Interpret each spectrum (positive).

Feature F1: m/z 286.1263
{70.065, 7} "C4H8N+";{84.081, 9} "C5H10N+";{112.076, 7} "C6H10NO+";{139.086, 5};{151.845, 6};{152.071, 6} "C8H10NO2+";{196.095, 16} "C8H15NNaO3+ (C3H6O3 lost)";{214.964, 7};{267.136, 7};{268.117, 9};{286.126, 100} "precursor"
Call: Ion formula C11H21NNaO6+; adduct and structure open. This ion alone may not settle the call. Observed at 0.4 min.

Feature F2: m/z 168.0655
{69.070, 100} "C5H9+ (C3HNO3 lost)";{70.065, 20} "C4H8N+ (C4H2O3 lost)";{84.960, 16};{95.049, 15} "C6H7O+ (C2H3NO2 lost)";{97.065, 11} "C6H9O+ (C2HNO2 lost)";{109.065, 7} "C7H9O+ (CHNO2 lost)";{112.076, 32} "C6H10NO+ (C2O2 lost)";{116.966, 9};{123.044, 7} "C7H7O2+ (CH3NO lost)";{139.982, 9};{140.071, 91} "C7H10NO2+ (CO lost)";{141.054, 6};{150.092, 7};{168.065, 38} "precursor"
Call: Ion formula C8H10NO3+; adduct and structure open. Observed at 0.6 min.

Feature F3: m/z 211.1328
{69.070, 10} "C5H9+";{81.070, 9} "C6H9+";{91.054, 10} "C7H7+";{93.070, 12} "C7H9+";{105.070, 17} "C8H9+";{109.065, 11} "C7H9O+";{133.101, 100} "C10H13+ (C2H6O3 lost)";{137.060, 9} "C8H9O2+ (C4H10O lost)";{147.117, 23} "C11H15+ (CH2O2 + H2O lost)";{151.112, 71} "C10H15O+ (C2H4O2 lost)";{155.070, 14} "C8H11O3+ (C4H8 lost)";{175.112, 12} "C12H15O+ (2 H2O lost)";{193.123, 25} "C12H17O2+ (H2O lost)";{211.133, 30} "precursor"
Call: Jasmonic acid, C12H18O3, [M+H]+, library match (level 2). SMILES CCC=CCC1C(=O)CCC1CC(=O)O. Observed at 2.7 min.

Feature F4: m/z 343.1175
{215.070, 7} "C13H11O3+";{223.075, 5} "C15H11O2+";{237.092, 9} "C16H13O2+";{241.086, 7} "C15H13O3+";{251.070, 51} "C16H11O3+ (C3H8O3 lost)";{252.074, 5};{255.101, 10} "C16H15O3+ (C3H4O3 lost)";{265.086, 15} "C17H13O3+ (C2H6O3 lost)";{281.080, 11};{283.096, 17} "C17H15O4+ (C2H4O2 lost)";{293.081, 12} "C18H13O4+ (CH6O2 lost)";{311.092, 100} "C18H15O5+ (CH4O lost)";{325.106, 17} "C19H17O5+ (H2O lost)";{343.118, 39} "precursor"
Call: Ion C19H19O6+, likely [M+H]+ of C19H18O6; structure open. Observed at 2.7 min.

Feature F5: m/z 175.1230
{60.003, 3};{81.070, 4} "C6H9+ (C5H6N2 lost)";{95.086, 8} "C7H11+ (C4H4N2 lost)";{105.070, 14} "C8H9+ (C3H6N2 lost)";{107.086, 4} "C8H11+ (C3H4N2 lost)";{119.086, 22} "C9H11+ (C2H4N2 lost)";{133.101, 22} "C10H13+ (CH2N2 lost)";{147.080, 4};{147.117, 8};{160.210, 3};{175.123, 100} "precursor"
Call: Ion formula C11H15N2+; adduct and structure open. Observed at 2.7 min.

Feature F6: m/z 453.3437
{100.112, 40} "C6H14N+";{144.978, 5};{182.154, 7} "C11H20NO+";{209.165, 34} "C12H21N2O+";{210.149, 29} "C12H20NO2+";{226.191, 10} "C12H24N3O+";{238.051, 6};{288.696, 7};{435.335, 29};{436.336, 7};{453.344, 100} "precursor"
Call: Ion formula C24H45N4O4+; adduct and structure open. Observed at 3.1 min.

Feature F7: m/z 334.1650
{87.044, 50} "C4H7O2+";{118.065, 9} "C8H8N+";{133.066, 13} "C9H9O+";{146.180, 9};{177.051, 8};{179.071, 9};{225.770, 8};{230.154, 100} "C15H20NO+";{231.158, 14};{239.845, 9};{248.165, 33} "C15H22NO2+ (C3H2O3 lost)";{253.085, 8};{317.176, 10};{334.163, 19} "precursor"
Call: Ion formula C18H24NO5+; adduct and structure open. Observed at 3.4 min.

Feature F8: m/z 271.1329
{102.853, 7};{107.049, 26} "C7H7O+";{111.044, 8} "C6H7O2+";{123.044, 27} "C7H7O2+";{132.040, 6};{133.065, 11} "C9H9O+";{142.944, 5};{147.080, 58} "C10H11O+";{159.081, 12} "C11H11O+";{161.096, 100} "C11H13O+";{163.075, 27} "C10H11O2+";{177.091, 15} "C11H13O2+ (C6H6O lost)";{180.965, 6};{271.133, 49} "precursor"
Call: Ion formula C17H19O3+; adduct and structure open. Observed at 3.5 min.

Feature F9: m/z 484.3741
{84.080, 6} "C5H10N+";{86.097, 26} "C5H12N+";{110.071, 11} "C5H8N3+";{114.091, 45} "C6H12NO+";{140.068, 4};{140.143, 8} "C9H18N+";{156.077, 9} "C6H10N3O2+";{199.180, 29} "C11H23N2O+";{216.207, 33} "C11H26N3O+";{318.241, 5};{407.325, 8};{466.364, 26} "C26H48N3O4+ (H2O lost)";{467.367, 4};{484.373, 100} "precursor"
Call: Tentative composition C26H50N3O5+. Observed at 3.7 min.

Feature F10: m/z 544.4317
{72.081, 16} "C4H10N+";{86.097, 14} "C5H12N+";{95.086, 4} "C7H11+";{140.143, 11} "C9H18N+";{142.123, 38} "C8H16NO+";{183.149, 4} "C10H19N2O+";{192.010, 4};{199.181, 5} "C11H23N2O+";{227.212, 9} "C13H27N2O+";{244.239, 7} "C13H30N3O+";{286.250, 6};{508.411, 16} "C29H54N3O4+ (2 H2O lost)";{526.423, 9} "C29H56N3O5+ (H2O lost)";{544.433, 100} "precursor"
Call: Ion C29H58N3O6+, likely [M+H]+ of C29H57N3O6; structure open. Observed at 4.0 min.

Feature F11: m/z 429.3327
{81.070, 7} "C6H9+";{86.097, 100} "C5H12N+";{95.086, 8} "C7H11+";{103.123, 39} "C5H15N2+";{109.101, 8} "C8H13+";{165.091, 10} "C10H13O2+";{290.211, 9};{291.195, 16};{375.302, 8} "C23H39N2O2+ (3 H2O lost)";{376.286, 7} "C23H38NO3+ (2 H2O + NH3 lost)";{393.312, 46} "C23H41N2O3+ (2 H2O lost)";{411.322, 75} "C23H43N2O4+ (H2O lost)";{412.325, 12};{429.332, 86} "precursor"
Call: Tentative composition C23H45N2O5+. Observed at 4.2 min.
Chance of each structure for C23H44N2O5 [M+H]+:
- NCCCCCNC(=O)CCCCCCCC(O)C(O)CC=CCCCCC(=O)O (in silico): 7%
- CCNCC(O)(CCCCCCCC(CC=O)CC1CCC(O)C(C)N1)CC(=O)O: 4%
- something else: 89%

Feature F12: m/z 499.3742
{100.076, 10} "C5H10NO+";{110.096, 8} "C7H12N+";{112.112, 8} "C7H14N+";{129.139, 10} "C7H17N2+";{154.086, 8} "C8H12NO2+";{156.102, 25} "C8H14NO2+";{172.097, 18} "C8H14NO3+";{225.160, 8} "C12H21N2O2+";{243.171, 18} "C12H23N2O3+";{293.211, 57} "C18H29O3+";{392.280, 8};{463.353, 15} "C27H47N2O4+ (2 H2O lost)";{481.364, 10} "C27H49N2O5+ (H2O lost)";{499.375, 100} "precursor"
Call: Ion formula C27H51N2O6+; adduct and structure open. Observed at 4.2 min.

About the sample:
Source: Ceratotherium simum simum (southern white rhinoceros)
Mass spectrometer: Q Exactive
Sex: female
Material: feces
Health: healthy
Method: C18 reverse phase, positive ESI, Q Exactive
Setting: zoo
Latitude and longitude as deposited: 32.88 N, 117.23 W
Extract: methanol-water (1:1)
Project: SD Zoo - Rhino fecal samples 2019
MassIVE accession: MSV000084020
